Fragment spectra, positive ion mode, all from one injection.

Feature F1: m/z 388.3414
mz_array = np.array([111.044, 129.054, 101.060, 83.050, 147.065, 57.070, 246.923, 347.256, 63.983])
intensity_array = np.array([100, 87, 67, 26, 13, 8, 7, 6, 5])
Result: Ion formula C22H46NO4+; adduct and structure open. Likely class: Fatty Acyls. RT = 12.5 min.
Assigned peaks: 57.070: C4H9+; 83.050: C5H7O+; 101.060: C5H9O2+; 111.044: C6H7O2+; 129.054: C6H9O3+; 147.065: C6H11O4+

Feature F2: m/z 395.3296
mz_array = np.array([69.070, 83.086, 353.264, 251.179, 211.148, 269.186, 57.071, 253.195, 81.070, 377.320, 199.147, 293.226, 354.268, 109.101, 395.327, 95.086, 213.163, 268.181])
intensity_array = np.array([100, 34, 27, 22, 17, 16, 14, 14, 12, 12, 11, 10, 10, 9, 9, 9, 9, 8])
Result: Ion formula C28H43O+; adduct and structure open. Likely class: Steroids and steroid derivatives. RT = 11.3 min.
Assigned peaks: 57.071: C4H9+; 69.070: C5H9+; 81.070: C6H9+; 83.086: C6H11+; 95.086: C7H11+; 109.101: C8H13+; 199.147: C15H19+; 211.148: C16H19+; 213.163: C16H21+; 251.179: C19H23+; 253.195: C19H25+; 293.226: C22H29+; 377.320: C28H41+ (H2O lost); 395.327: C28H43O+ precursor

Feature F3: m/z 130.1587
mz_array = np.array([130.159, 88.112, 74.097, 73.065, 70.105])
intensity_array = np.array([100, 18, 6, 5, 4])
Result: Ion formula C8H20N+; adduct and structure open. Likely class: Organonitrogen compounds. RT = 13.4 min.
Assigned peaks: 74.097: C4H12N+ (C4H8 lost); 88.112: C5H14N+ (C3H6 lost); 130.159: C8H20N+ precursor

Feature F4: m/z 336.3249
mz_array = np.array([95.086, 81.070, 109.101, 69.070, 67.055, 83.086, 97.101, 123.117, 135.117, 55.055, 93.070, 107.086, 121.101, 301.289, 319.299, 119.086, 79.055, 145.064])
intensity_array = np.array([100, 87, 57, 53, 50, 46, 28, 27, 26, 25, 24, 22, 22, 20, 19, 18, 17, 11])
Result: Ion formula C22H42NO+; adduct and structure open. RT = 10.8 min.
Assigned peaks: 55.055: C4H7+; 67.055: C5H7+; 69.070: C5H9+; 79.055: C6H7+; 81.070: C6H9+; 83.086: C6H11+; 93.070: C7H9+; 95.086: C7H11+; 97.101: C7H13+; 107.086: C8H11+; 109.101: C8H13+; 119.086: C9H11+; 121.101: C9H13+; 123.117: C9H15+; 135.117: C10H15+; 301.289: C22H37+ (H2O + NH3 lost); 319.299: C22H39O+ (NH3 lost)

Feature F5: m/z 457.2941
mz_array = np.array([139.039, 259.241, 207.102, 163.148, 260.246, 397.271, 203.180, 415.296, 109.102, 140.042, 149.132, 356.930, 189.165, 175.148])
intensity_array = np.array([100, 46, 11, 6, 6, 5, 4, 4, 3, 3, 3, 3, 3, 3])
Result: C28H41O5+; most likely C28H40O5 as [M+H]+. No structure assigned. Likely class: Naphthopyrans. RT = 11.0 min.
Candidates for C28H40O5 [M+H]+, with the chance of each: 30% Aszonapyrone A, C=C1CCC2C(C)(CCC3C(C)(C)C(OC(C)=O)CCC32C)C1Cc1c(O)cc(C)oc1=O; 24% Chevalone C, CC(=O)OC1CCC2(C)C(CCC3(C)C4Cc5c(oc(C)cc5=O)OC4(C)CCC32)C1(C)C; 14% Chevalone B, CC(=O)OC1CCC2(C)C(CCC3(C)C4Cc5c(cc(C)oc5=O)OC4(C)CCC32)C1(C)C; 8% Sartorypyrone A, C=C1CCC(OC(C)=O)C(C)(C)C1CCC(C)=CCCC(C)=CCc1c(O)cc(C)oc1=O; 6% sartorypyrone G, C=C1CCC2C(C)(C)C(OC(C)=O)CCC2(C)C1CCC(C)=CCc1c(O)cc(C)oc1=O; 18% none of these
Assigned peaks: 139.039: C7H7O3+; 163.148: C12H19+; 207.102: C12H15O3+; 259.241: C19H31+; 397.271: C26H37O3+ (C2H4O2 lost)

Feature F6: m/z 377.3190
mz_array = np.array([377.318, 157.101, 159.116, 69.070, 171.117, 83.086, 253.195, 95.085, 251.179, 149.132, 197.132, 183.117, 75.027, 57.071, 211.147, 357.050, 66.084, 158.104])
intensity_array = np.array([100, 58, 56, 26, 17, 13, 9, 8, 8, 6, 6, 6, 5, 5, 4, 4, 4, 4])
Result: Ion formula C28H41+; adduct and structure open. RT = 11.1 min.
Candidates for C28H44O2 [M+H-2H2O]+, with the chance of each: 6% CC1=C(C=CC2=CCCC3(C)C2CCC3C(C)C=CC(C)C(C)C)CC(O)CC1O; 5% CC(C)C(C)C=CC(C)C1CCC2C3=C(CCC21C)C1(C)CCC(O)CC1(O)C=C3 (in silico); 89% none of these
Assigned peaks: 57.071: C4H9+; 69.070: C5H9+; 83.086: C6H11+; 95.085: C7H11+; 149.132: C11H17+; 157.101: C12H13+; 159.116: C12H15+; 171.117: C13H15+; 183.117: C14H15+; 197.132: C15H17+; 211.147: C16H19+; 251.179: C19H23+; 253.195: C19H25+; 377.318: C28H41+ precursor

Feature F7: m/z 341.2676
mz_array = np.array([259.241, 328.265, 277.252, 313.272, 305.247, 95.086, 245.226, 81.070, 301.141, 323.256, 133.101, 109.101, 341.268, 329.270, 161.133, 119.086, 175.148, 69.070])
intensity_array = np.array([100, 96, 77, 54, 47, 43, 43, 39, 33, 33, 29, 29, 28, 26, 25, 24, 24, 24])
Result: C20H37O4+; most likely C20H36O4 as [M+H]+. No structure assigned. RT = 11.1 min.
Assigned peaks: 69.070: C5H9+; 81.070: C6H9+; 95.086: C7H11+; 109.101: C8H13+; 119.086: C9H11+; 133.101: C10H13+; 161.133: C12H17+; 175.148: C13H19+; 245.226: C18H29+ (C2H8O4 lost); 259.241: C19H31+ (CH6O4 lost); 277.252: C19H33O+ (CH2O2 + H2O lost); 305.247: C20H33O2+ (2 H2O lost); 313.272: C19H37O3+ (CO lost); 323.256: C20H35O3+ (H2O lost); 341.268: C20H37O4+ precursor

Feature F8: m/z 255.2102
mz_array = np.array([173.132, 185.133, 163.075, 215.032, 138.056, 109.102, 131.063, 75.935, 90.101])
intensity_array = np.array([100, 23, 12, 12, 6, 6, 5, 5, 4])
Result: Ion formula C19H27+; adduct and structure open. RT = 10.7 min.
Candidates, with the chance of each: 30% C=C1CCCC2(C)c3ccc(C(C)C)cc3CCC12 as [M+H]+; 28% 18-Norabieta-8,11,13-trien-4-ol, CC(C)c1ccc2c(c1)CCC1C(C)(O)CCCC21C as [M+H-H2O]+; 6% C=C1CCC(C)C2c3ccc(C(C)C)cc3CCC12 as [M+H]+; 5% CC1=CCC2(C)c3ccc(C(C)C)cc3CCC2C1 as [M+H]+; 31% none of these
Assigned peaks: 109.102: C8H13+; 173.132: C13H17+ (C6H10 lost); 185.133: C14H17+ (C5H10 lost)

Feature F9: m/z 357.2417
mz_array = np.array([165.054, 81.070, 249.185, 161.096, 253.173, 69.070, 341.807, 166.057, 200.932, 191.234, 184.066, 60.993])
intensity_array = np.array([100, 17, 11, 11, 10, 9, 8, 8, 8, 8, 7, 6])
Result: Ion formula C23H33O3+; adduct and structure open. RT = 11.8 min.
Assigned peaks: 60.993: CHO3+; 69.070: C5H9+; 81.070: C6H9+; 161.096: C11H13O+; 165.054: C9H9O3+; 249.185: C16H25O2+

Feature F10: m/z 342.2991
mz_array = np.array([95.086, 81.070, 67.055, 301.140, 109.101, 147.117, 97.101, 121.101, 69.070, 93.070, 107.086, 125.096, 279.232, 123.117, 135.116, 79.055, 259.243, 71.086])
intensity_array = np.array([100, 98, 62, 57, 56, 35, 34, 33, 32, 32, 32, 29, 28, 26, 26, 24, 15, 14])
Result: C20H40NO3+; most likely C20H36O3 as [M+NH4]+. No structure assigned. RT = 11.5 min.
Assigned peaks: 67.055: C5H7+; 69.070: C5H9+; 71.086: C5H11+; 79.055: C6H7+; 81.070: C6H9+; 93.070: C7H9+; 95.086: C7H11+; 97.101: C7H13+; 107.086: C8H11+; 109.101: C8H13+; 121.101: C9H13+; 123.117: C9H15+; 125.096: C8H13O+; 135.116: C10H15+; 147.117: C11H15+; 259.243: C19H31+ (CH9NO3 lost); 279.232: C18H31O2+ (C2H9NO lost)

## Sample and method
Organisms in the study include: Bacteria, Fungi
Instrument: Q Exactive Plus
Sample: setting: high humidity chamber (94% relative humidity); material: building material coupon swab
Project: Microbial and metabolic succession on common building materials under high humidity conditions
